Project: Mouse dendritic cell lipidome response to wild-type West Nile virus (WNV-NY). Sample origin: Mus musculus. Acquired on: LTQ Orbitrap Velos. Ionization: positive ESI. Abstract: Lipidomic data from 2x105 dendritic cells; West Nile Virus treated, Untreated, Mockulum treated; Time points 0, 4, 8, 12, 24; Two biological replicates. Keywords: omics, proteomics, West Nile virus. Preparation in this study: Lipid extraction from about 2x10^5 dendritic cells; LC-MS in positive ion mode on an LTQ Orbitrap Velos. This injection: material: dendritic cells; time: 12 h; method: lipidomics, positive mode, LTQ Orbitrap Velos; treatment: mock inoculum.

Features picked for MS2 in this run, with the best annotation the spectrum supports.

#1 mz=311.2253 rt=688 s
    275.2034 | 100.0 C18H27O2+ (2 H2O lost)
    293.2142 | 77.6 C18H29O3+ (H2O lost)
    140.1448 | 63.4
    193.1605 | 58.1 C13H21O+
    247.2082 | 47.1 C17H27O+ (CH2O2 + H2O lost)
    161.1342 | 43.7 C12H17+
    91.0552 | 40.1 C7H7+
    179.1449 | 30.4 C12H19O+
    141.1287 | 29.0 C9H17O+
    197.1555 | 27.2 C12H21O2+
Result: Ion formula C18H31O4+; adduct and structure open.

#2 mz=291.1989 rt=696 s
    291.1985 | 100.0 C18H27O3+ (precursor)
    249.1875 | 81.8 C16H25O2+ (C2H2O lost)
    201.1294 | 6.6 C14H17O+ (C4H10O2 lost)
    183.1186 | 5.8
    259.1720 | 5.0 C17H23O2+ (CH4O lost)
    159.0821 | 3.1
    159.1184 | 2.9
    217.1609 | 2.7
    161.0977 | 2.3
    231.1766 | 2.3
Result: Ion formula C18H27O3+; adduct and structure open.

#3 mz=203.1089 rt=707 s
    203.1086 | 100.0 C13H15O2+ (precursor)
    161.0976 | 29.4 C11H13O+ (C2H2O lost)
    175.0771 | 17.3 C11H11O2+ (C2H4 lost)
    185.0979 | 10.1 C13H13O+ (H2O lost)
    175.1134 | 7.4 C12H15O+ (CO lost)
    147.0818 | 3.8 C10H11O+ (C3H4O lost)
    147.1182 | 1.7 C11H15+ (C2O2 lost)
    133.1023 | 1.6 C10H13+ (C3H2O2 lost)
    133.0661 | 1.6 C9H9O+ (C4H6O lost)
    121.0660 | 1.6 C8H9O+ (C5H6O lost)
Result: Ion formula C13H15O2+; adduct and structure open.

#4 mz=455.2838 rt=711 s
    455.2834 | 100.0 C28H39O5+ (precursor)
    409.2777 | 45.0 C27H37O3+ (CH2O2 lost)
    235.1353 | 12.7 C14H19O3+
    368.2381 | 11.9 C24H32O3+•
    193.1241 | 10.1 C12H17O2+
    139.0768 | 9.6 C8H11O2+
    391.2667 | 6.6 C27H35O2+ (CH2O2 + H2O lost)
    437.2721 | 5.1 C28H37O4+ (H2O lost)
    340.2430 | 4.9 C23H32O2+•
    187.1498 | 4.7 C14H19+
Result: Ion formula probably C28H39O5+.

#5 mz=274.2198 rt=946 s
    274.2189 | 100.0 C18H28NO+ (precursor)
    257.1925 | 92.4 C18H25O+ (NH3 lost)
    239.1816 | 90.2 C18H23+ (H2O + NH3 lost)
    159.1183 | 32.7 C12H15+
    145.1025 | 19.8 C11H13+
    173.1342 | 16.7 C13H17+
    183.1185 | 14.3
    105.0709 | 13.9 C8H9+
    171.1184 | 9.8 C13H15+
    119.0867 | 8.8 C9H11+
Result: Ion formula C18H28NO+; adduct and structure open.

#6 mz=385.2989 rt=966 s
    259.1930 | 100.0 C14H27O4+
    313.2403 | 51.9 C18H33O4+ (C4H8O lost)
    241.1823 | 48.8 C14H25O3+
    295.2296 | 34.3 C18H31O3+ (C4H10O2 lost)
    195.1762 | 14.9 C13H23O+
    177.1656 | 13.4 C13H21+
    385.2994 | 8.0 C22H41O5+ (precursor)
    187.1497 | 6.0 C14H19+
    367.2882 | 5.9 C22H39O4+ (H2O lost)
    223.1716 | 4.9 C14H23O2+
Result: Ion formula probably C22H41O5+.
Ranked candidates for C22H40O5 [M+H]+: O=C1CCCCCCCCCCCCC(=O)OCCCCOCCCCO1 (in silico) 13%; something else 87%

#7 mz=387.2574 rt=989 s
    387.2571 | 100.0 C24H35O4+ (precursor)
    341.2512 | 61.7 C23H33O2+ (CH2O2 lost)
    261.1875 | 41.7 C17H25O2+
    343.2664 | 21.0 C23H35O2+ (CO2 lost)
    273.1877 | 14.9 C18H25O2+
    259.1721 | 11.6 C17H23O2+
    295.2451 | 10.4 C22H31+ (C2H4O4 lost)
    297.2608 | 6.3 C22H33+ (C2H2O4 lost)
    369.2468 | 4.4 C24H33O3+ (H2O lost)
    331.1341 | 3.4
Result: Ion formula C24H35O4+; adduct and structure open.

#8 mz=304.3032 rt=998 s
    304.3031 | 100.0 C21H38N+ (precursor)
    212.2395 | 24.1 C14H30N+ (C7H8 lost)
    91.0553 | 17.4 C7H7+
Result: Benzododecinium, CCCCCCCCCCCC[N+](C)(C)Cc1ccccc1 or a close isomer (C21H38N, [M]+). Class: Benzene and substituted derivatives.
Ranked candidates for C21H38N [M]+: Benzododecinium, CCCCCCCCCCCC[N+](C)(C)Cc1ccccc1 97%; something else 3%
